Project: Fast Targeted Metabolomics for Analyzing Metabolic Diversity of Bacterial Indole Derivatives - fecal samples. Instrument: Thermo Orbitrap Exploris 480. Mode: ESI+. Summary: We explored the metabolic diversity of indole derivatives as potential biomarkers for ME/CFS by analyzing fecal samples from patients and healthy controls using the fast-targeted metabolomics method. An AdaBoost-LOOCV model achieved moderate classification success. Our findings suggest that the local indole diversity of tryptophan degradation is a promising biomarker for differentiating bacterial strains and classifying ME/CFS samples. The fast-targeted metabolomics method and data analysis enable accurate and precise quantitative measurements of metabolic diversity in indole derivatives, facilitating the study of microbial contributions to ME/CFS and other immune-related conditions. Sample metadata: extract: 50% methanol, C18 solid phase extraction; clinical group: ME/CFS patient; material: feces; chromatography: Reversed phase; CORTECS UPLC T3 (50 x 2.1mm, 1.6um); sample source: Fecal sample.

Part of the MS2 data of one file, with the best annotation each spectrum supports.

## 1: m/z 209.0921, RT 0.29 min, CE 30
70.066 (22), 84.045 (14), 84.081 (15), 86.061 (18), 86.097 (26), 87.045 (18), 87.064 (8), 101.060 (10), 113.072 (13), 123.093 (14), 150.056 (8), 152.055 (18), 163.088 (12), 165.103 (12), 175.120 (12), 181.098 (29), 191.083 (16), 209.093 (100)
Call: Likely formula C10H12N2O3 ([M+H]+, ion C10H13N2O3+). Confidence 0.83.
Peak assignments: 209.093 C10H13N2O3+ (precursor); 191.083 C10H11N2O2+ (loss of H2O); 181.098 C9H13N2O2+ (loss of CO); 165.103 C9H13N2O+ (loss of CO2); 163.088 C9H11N2O+ (loss of CH2O2); 150.056 C8H8NO2+ (loss of C2H5NO); 123.093 C7H11N2+ (loss of C3H2O3); 113.072 C5H9N2O+ (loss of C5H4O2); 101.060 C5H9O2+; 87.045 C4H7O2+; 86.061 C4H8NO+; 84.081 C5H10N+; 84.045 C4H6NO+; 70.066 C4H8N+

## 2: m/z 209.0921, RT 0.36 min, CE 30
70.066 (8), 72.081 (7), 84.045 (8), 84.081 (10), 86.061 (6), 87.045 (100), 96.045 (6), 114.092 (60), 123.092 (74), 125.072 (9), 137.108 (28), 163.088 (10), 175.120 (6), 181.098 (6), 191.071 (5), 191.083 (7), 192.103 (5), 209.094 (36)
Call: Likely formula C10H12N2O3 ([M+H]+, ion C10H13N2O3+). Confidence 0.71.
Peak assignments: 209.094 C10H13N2O3+ (precursor); 191.083 C10H11N2O2+ (loss of H2O); 181.098 C9H13N2O2+ (loss of CO); 163.088 C9H11N2O+ (loss of CH2O2); 137.108 C8H13N2+ (loss of C2O3); 125.072 C6H9N2O+ (loss of C4H4O2); 123.092 C7H11N2+ (loss of C3H2O3); 96.045 C5H6NO+; 87.045 C4H7O2+; 86.061 C4H8NO+; 84.081 C5H10N+; 84.045 C4H6NO+; 72.081 C4H10N+; 70.066 C4H8N+

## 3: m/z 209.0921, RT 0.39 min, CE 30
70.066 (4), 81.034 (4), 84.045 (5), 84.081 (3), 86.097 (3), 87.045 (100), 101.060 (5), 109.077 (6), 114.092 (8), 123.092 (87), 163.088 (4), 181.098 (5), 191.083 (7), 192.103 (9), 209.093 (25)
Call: Likely formula C10H12N2O3 ([M+H]+, ion C10H13N2O3+). Confidence 0.75.
Peak assignments: 209.093 C10H13N2O3+ (precursor); 191.083 C10H11N2O2+ (loss of H2O); 181.098 C9H13N2O2+ (loss of CO); 163.088 C9H11N2O+ (loss of CH2O2); 123.092 C7H11N2+ (loss of C3H2O3); 109.077 C6H9N2+; 101.060 C5H9O2+; 87.045 C4H7O2+; 84.045 C4H6NO+; 81.034 C5H5O+; 70.066 C4H8N+

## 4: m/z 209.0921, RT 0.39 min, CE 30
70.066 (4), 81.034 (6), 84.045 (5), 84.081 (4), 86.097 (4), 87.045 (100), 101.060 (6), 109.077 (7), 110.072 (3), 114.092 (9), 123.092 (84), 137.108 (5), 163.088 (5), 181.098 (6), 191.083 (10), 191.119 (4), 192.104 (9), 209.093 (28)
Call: Likely formula C10H12N2O3 ([M+H]+, ion C10H13N2O3+). Confidence 0.74.
Peak assignments: 209.093 C10H13N2O3+ (precursor); 191.083 C10H11N2O2+ (loss of H2O); 181.098 C9H13N2O2+ (loss of CO); 163.088 C9H11N2O+ (loss of CH2O2); 137.108 C8H13N2+ (loss of C2O3); 123.092 C7H11N2+ (loss of C3H2O3); 109.077 C6H9N2+; 101.060 C5H9O2+; 87.045 C4H7O2+; 84.045 C4H6NO+; 81.034 C5H5O+; 70.066 C4H8N+

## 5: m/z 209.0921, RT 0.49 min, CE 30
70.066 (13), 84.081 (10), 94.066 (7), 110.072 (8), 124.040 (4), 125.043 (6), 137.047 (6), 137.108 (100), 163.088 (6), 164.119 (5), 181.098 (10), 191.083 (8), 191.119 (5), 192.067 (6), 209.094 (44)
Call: Likely formula C10H12N2O3 ([M+H]+, ion C10H13N2O3+). Confidence 0.82.
Peak assignments: 209.094 C10H13N2O3+ (precursor); 192.067 C10H10NO3+ (loss of NH3); 191.083 C10H11N2O2+ (loss of H2O); 181.098 C9H13N2O2+ (loss of CO); 163.088 C9H11N2O+ (loss of CH2O2); 137.108 C8H13N2+ (loss of C2O3); 124.040 C6H6NO2+ (loss of C4H7NO); 94.066 C6H8N+; 84.081 C5H10N+; 70.066 C4H8N+
